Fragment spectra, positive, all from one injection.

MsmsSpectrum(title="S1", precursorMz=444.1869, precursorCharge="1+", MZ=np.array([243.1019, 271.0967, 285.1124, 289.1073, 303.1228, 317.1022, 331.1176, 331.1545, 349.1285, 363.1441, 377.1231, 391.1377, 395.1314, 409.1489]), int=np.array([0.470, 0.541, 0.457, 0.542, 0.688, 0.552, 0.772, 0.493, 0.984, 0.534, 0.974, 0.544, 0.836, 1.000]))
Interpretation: C20H30NO10+; most likely C20H26O10 as [M+NH4]+. No structure assigned. tR 334 s.
Assigned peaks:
- 243.1019 C15H15O3+
- 285.1124 C17H17O4+
- 303.1228 C17H19O5+
- 317.1022 C17H17O6+
- 331.1176 C18H19O6+
- 331.1545 C19H23O5+
- 349.1285 C18H21O7+
- 363.1441 C19H23O7+
- 377.1231 C19H21O8+
- 409.1489 C20H25O9+

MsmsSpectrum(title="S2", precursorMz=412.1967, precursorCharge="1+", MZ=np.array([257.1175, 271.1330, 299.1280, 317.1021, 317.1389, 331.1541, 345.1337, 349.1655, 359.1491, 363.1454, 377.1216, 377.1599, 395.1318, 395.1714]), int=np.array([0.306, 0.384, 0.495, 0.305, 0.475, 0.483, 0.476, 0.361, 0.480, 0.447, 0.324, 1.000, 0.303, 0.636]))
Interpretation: C20H30NO8+; most likely C20H26O8 as [M+NH4]+. No structure assigned. tR 333 s.
Assigned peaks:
- 271.1330 C17H19O3+
- 299.1280 C18H19O4+
- 317.1021 C17H17O6+
- 317.1389 C18H21O5+
- 331.1541 C19H23O5+
- 345.1337 C19H21O6+
- 349.1655 C19H25O6+
- 359.1491 C20H23O6+
- 377.1599 C20H25O7+
- 395.1714 C20H27O8+

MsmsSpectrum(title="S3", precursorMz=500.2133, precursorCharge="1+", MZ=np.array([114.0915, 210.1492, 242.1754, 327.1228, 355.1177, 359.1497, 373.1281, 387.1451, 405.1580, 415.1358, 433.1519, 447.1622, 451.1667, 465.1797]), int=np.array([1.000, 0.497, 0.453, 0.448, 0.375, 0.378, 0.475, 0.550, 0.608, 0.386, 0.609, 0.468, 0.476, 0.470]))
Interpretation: Ion formula C23H34NO11+; adduct and structure open. tR 333 s.
Assigned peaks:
- 210.1492 C12H20NO2+
- 242.1754 C13H24NO3+
- 355.1177 C20H19O6+
- 359.1497 C20H23O6+
- 373.1281 C20H21O7+
- 387.1451 C21H23O7+

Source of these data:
Source given for the study: Ocean Environmental Samples
Instrument: Q Exactive
Method: Q Exactive
Study: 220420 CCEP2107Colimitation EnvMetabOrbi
